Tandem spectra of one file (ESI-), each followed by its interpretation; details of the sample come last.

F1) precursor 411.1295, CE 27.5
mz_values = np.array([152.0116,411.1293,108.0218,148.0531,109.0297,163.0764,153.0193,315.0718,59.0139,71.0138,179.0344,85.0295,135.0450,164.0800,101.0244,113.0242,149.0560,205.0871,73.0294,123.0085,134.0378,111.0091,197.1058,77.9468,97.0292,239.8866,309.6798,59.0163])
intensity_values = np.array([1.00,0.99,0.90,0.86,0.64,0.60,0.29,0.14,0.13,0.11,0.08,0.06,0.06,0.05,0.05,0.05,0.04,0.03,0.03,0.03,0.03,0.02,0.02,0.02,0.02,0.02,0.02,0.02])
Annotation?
C19H23O10-; most likely C19H24O10 as [M-H]-. No structure assigned. Confidence 0.90.
Annotated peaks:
- 59.0139 C2H3O2-
- 71.0138 C3H3O2-
- 85.0295 C4H5O2-
- 101.0244 C4H5O3-
- 108.0218 C6H4O2-•
- 109.0297 C6H5O2-
- 113.0242 C5H5O3-
- 135.0450 C8H7O2-
- 148.0531 C9H8O2-•
- 152.0116 C7H4O4-•
- 153.0193 C7H5O4-
- 163.0764 C10H11O2-
- 411.1293 C19H23O10- (precursor)

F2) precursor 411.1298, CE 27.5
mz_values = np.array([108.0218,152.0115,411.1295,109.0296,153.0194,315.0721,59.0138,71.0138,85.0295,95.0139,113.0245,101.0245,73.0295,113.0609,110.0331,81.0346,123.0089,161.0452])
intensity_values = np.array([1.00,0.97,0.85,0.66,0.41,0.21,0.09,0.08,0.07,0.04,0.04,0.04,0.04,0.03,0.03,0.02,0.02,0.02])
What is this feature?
C19H23O10-; most likely C19H24O10 as [M-H]-. No structure assigned. Confidence 0.95.
Annotated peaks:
- 59.0138 C2H3O2-
- 71.0138 C3H3O2-
- 85.0295 C4H5O2-
- 95.0139 C5H3O2-
- 108.0218 C6H4O2-•
- 109.0296 C6H5O2-
- 113.0245 C5H5O3-
- 152.0115 C7H4O4-•
- 153.0194 C7H5O4-
- 315.0721 C13H15O9- loss of C6H8O
- 411.1295 C19H23O10- (precursor)

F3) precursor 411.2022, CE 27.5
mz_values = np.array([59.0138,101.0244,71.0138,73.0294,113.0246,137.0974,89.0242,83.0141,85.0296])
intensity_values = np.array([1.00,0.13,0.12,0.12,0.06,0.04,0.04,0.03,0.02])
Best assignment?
C21H31O8-; most likely C21H32O8 as [M-H]-. No structure assigned. Confidence 0.97.
Annotated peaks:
- 59.0138 C2H3O2-
- 71.0138 C3H3O2-
- 73.0294 C3H5O2-
- 101.0244 C4H5O3-
- 113.0246 C5H5O3-
- 137.0974 C9H13O-
Possible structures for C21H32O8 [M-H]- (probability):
- CC(=O)OCC1OC(OC(C)C=CC2C(C)=CC(=O)CC2(C)C)C(O)C(O)C1O (0.29)
- CC(=O)OC1C(OC(C)C=CC2C(C)=CC(=O)CC2(C)C)OC(CO)C(O)C1O (in silico) (0.03)
- not listed (0.68)

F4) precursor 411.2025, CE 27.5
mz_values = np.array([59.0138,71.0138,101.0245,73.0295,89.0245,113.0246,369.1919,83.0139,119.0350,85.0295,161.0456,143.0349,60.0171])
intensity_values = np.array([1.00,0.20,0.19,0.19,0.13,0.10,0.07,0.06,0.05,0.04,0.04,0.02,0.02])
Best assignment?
C21H31O8-; most likely C21H32O8 as [M-H]-. No structure assigned. Confidence 0.96.
Annotated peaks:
- 59.0138 C2H3O2-
- 71.0138 C3H3O2-
- 73.0295 C3H5O2-
- 83.0139 C4H3O2-
- 85.0295 C4H5O2-
- 89.0245 C3H5O3-
- 101.0245 C4H5O3-
- 113.0246 C5H5O3-
- 119.0350 C4H7O4-
- 161.0456 C6H9O5-
- 369.1919 C19H29O7- loss of C2H2O
Possible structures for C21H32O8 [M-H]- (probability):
- CC(=O)OCC1OC(OC(C)C=CC2C(C)=CC(=O)CC2(C)C)C(O)C(O)C1O (0.29)
- CC(=O)OC1C(OC(C)C=CC2C(C)=CC(=O)CC2(C)C)OC(CO)C(O)C1O (in silico) (0.03)
- not listed (0.68)

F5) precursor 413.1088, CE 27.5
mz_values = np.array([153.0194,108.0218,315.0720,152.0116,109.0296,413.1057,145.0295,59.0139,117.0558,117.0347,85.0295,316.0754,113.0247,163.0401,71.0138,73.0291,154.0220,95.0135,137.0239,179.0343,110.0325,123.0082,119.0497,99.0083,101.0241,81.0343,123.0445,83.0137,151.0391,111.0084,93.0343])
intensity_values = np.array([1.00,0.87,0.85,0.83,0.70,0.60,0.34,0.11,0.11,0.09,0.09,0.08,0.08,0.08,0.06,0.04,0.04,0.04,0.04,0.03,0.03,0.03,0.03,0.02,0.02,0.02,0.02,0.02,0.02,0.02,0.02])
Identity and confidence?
Not annotated.

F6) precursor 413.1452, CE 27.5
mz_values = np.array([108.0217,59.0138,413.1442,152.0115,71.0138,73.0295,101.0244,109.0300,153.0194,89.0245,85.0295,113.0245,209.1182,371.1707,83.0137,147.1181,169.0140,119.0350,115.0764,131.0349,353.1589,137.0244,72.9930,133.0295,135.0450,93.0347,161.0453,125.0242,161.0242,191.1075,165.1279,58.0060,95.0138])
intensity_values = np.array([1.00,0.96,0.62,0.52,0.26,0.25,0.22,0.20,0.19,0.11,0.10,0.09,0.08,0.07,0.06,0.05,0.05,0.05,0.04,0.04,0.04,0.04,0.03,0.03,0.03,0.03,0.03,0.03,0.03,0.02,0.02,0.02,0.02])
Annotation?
C19H25O10-; most likely C19H26O10 as [M-H]-. No structure assigned. Confidence 0.79.
Annotated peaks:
- 59.0138 C2H3O2-
- 71.0138 C3H3O2-
- 73.0295 C3H5O2-
- 83.0137 C4H3O2-
- 85.0295 C4H5O2-
- 89.0245 C3H5O3-
- 101.0244 C4H5O3-
- 108.0217 C6H4O2-•
- 109.0300 C6H5O2-
- 113.0245 C5H5O3-
- 115.0764 C6H11O2-
- 119.0350 C4H7O4-
- 131.0349 C5H7O4-
- 147.1181 C11H15-
- 152.0115 C7H4O4-•
- 153.0194 C7H5O4-
- 169.0140 C7H5O5-
- 209.1182 C12H17O3-
- 413.1442 C19H25O10- (precursor)

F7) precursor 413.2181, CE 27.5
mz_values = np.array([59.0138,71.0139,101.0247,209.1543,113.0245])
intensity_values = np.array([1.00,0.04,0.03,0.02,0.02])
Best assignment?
Composition C21H33O8-; not identified further. Confidence 1.00.
Annotated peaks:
- 59.0138 C2H3O2-
- 71.0139 C3H3O2-

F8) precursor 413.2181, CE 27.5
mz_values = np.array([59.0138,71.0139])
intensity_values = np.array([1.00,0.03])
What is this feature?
Composition C21H33O8-; not identified further. Confidence 1.00.
Annotated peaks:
- 59.0138 C2H3O2-

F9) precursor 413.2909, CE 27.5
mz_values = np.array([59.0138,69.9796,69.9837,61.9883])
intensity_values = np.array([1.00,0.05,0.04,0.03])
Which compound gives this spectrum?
C23H41O6-; most likely C23H42O6 as [M-H]-. No structure assigned. Confidence 0.94.
Annotated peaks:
- 59.0138 C2H3O2-

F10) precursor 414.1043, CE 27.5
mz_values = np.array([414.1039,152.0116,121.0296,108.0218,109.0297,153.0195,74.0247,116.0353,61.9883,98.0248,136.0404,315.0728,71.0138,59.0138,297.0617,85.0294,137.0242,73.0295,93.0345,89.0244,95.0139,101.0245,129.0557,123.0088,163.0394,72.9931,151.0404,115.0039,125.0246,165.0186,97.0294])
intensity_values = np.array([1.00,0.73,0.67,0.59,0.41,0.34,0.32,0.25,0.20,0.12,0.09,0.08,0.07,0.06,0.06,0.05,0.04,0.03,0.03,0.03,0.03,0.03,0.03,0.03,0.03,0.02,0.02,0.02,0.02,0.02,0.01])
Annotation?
Ion formula probably C17H20NO11-. Confidence 0.83.
Annotated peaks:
- 59.0138 C2H3O2-
- 71.0138 C3H3O2-
- 73.0295 C3H5O2-
- 74.0247 C2H4NO2-
- 85.0294 C4H5O2-
- 89.0244 C3H5O3-
- 93.0345 C6H5O-
- 95.0139 C5H3O2-
- 98.0248 C4H4NO2-
- 101.0245 C4H5O3-
- 108.0218 C6H4O2-•
- 109.0297 C6H5O2-
- 116.0353 C4H6NO3-
- 121.0296 C7H5O2-
- 129.0557 C6H9O3-
- 136.0404 C7H6NO2-
- 137.0242 C7H5O3-
- 152.0116 C7H4O4-•
- 153.0195 C7H5O4-
- 297.0617 C13H13O8-
- 315.0728 C13H15O9- loss of C4H5NO2
- 414.1039 C17H20NO11- (precursor)

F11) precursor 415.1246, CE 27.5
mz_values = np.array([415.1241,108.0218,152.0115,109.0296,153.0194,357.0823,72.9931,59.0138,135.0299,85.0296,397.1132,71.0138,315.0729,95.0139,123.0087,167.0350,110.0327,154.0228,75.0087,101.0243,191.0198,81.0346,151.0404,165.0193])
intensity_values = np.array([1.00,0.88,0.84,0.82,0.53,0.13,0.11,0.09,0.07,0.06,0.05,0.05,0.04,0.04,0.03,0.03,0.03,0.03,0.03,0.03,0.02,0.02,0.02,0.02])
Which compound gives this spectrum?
C18H23O11-; most likely C18H24O11 as [M-H]-. No structure assigned. Confidence 1.00.
Annotated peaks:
- 59.0138 C2H3O2-
- 71.0138 C3H3O2-
- 72.9931 C2HO3-
- 85.0296 C4H5O2-
- 108.0218 C6H4O2-•
- 109.0296 C6H5O2-
- 135.0299 C4H7O5-
- 152.0115 C7H4O4-•
- 153.0194 C7H5O4-
- 315.0729 C13H15O9-
- 415.1241 C18H23O11- (precursor)

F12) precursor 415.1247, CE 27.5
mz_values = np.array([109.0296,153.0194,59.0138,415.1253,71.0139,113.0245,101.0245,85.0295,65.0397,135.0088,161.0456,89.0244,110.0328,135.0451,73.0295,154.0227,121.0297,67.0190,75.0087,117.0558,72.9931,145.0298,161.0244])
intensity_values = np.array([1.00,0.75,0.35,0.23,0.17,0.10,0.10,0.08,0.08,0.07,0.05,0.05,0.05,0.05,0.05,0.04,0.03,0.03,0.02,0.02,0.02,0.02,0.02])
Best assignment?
C18H23O11-; most likely C18H24O11 as [M-H]-. No structure assigned. Confidence 0.92.
Annotated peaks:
- 59.0138 C2H3O2-
- 65.0397 C5H5-
- 71.0139 C3H3O2-
- 73.0295 C3H5O2-
- 85.0295 C4H5O2-
- 89.0244 C3H5O3-
- 101.0245 C4H5O3-
- 109.0296 C6H5O2-
- 113.0245 C5H5O3-
- 135.0451 C8H7O2-
- 153.0194 C7H5O4-
- 161.0456 C6H9O5-
- 415.1253 C18H23O11- (precursor)

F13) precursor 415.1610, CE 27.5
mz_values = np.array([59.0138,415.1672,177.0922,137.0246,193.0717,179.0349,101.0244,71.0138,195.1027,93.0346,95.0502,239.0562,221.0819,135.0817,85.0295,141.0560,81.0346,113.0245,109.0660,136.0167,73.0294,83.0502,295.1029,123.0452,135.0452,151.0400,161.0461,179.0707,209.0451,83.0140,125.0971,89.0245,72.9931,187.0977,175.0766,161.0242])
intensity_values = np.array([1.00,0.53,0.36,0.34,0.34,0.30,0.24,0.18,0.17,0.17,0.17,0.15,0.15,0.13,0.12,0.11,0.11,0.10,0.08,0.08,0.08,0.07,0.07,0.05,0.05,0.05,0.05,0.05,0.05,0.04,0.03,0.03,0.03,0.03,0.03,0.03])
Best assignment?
Not annotated.

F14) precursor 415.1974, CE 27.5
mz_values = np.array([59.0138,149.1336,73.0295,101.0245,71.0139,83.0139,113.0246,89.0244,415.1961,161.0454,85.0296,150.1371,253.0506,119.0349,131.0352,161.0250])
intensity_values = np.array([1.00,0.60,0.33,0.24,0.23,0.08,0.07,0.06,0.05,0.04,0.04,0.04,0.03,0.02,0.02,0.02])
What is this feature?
C20H31O9-; most likely C20H32O9 as [M-H]-. No structure assigned. Confidence 0.95.
Annotated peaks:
- 59.0138 C2H3O2-
- 71.0139 C3H3O2-
- 73.0295 C3H5O2-
- 83.0139 C4H3O2-
- 89.0244 C3H5O3-
- 101.0245 C4H5O3-
- 113.0246 C5H5O3-
- 149.1336 C11H17-
- 161.0454 C6H9O5-
- 415.1961 C20H31O9- (precursor)

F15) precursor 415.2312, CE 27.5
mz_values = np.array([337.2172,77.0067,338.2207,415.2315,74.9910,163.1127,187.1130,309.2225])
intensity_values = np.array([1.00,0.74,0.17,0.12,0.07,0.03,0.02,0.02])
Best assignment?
Composition C25H35O3S-; not identified further. Confidence 0.92.
Annotated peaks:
- 74.9910 C2H3OS-
- 77.0067 C2H5OS-
- 337.2172 C23H29O2- loss of C2H6OS
- 415.2315 C25H35O3S- (precursor)

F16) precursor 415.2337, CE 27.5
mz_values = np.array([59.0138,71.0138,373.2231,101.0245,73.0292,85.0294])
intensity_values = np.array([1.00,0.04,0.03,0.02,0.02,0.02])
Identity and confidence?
Composition C21H35O8-; not identified further. Confidence 1.00.
Annotated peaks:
- 59.0138 C2H3O2-
- 71.0138 C3H3O2-

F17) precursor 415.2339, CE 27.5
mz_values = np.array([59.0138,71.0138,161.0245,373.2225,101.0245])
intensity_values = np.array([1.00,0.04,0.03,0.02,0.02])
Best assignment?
Composition C21H35O8-; not identified further. Confidence 1.00.
Annotated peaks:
- 59.0138 C2H3O2-

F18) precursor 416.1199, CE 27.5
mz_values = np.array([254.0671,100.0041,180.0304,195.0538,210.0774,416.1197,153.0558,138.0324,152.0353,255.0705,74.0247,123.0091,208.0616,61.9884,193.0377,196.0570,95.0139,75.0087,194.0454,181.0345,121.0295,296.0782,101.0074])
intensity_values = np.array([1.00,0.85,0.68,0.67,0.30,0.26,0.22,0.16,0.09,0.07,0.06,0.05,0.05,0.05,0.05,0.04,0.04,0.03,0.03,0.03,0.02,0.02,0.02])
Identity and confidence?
C17H22NO11-; most likely C17H23NO11 as [M-H]-. No structure assigned. Likely class: Carboxylic acids and derivatives. Confidence 1.00.
Annotated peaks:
- 74.0247 C2H4NO2-
- 100.0041 C3H2NO3-
- 138.0324 C7H6O3-•
- 152.0353 C7H6NO3-
- 153.0558 C8H9O3-
- 180.0304 C8H6NO4-
- 195.0538 C9H9NO4-•
- 208.0616 C10H10NO4-
- 210.0774 C10H12NO4-
- 254.0671 C11H12NO6-
- 416.1197 C17H22NO11- (precursor)
Possible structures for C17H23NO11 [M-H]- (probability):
- COc1cc(C(=O)NCC(=O)O)cc(OC)c1OC1OC(CO)C(O)C(O)C1O (in silico) (0.19)
- COc1cc(C(=O)NCC(=O)O)cc(OC2OC(CO)C(O)C(O)C2O)c1OC (in silico) (0.04)
- not listed (0.77)

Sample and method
Study organism: Perilla frutescens
MS platform: Q Exactive
Title: Reference metabolome of Perilla frutescens, several tissues, redundant spectra removed
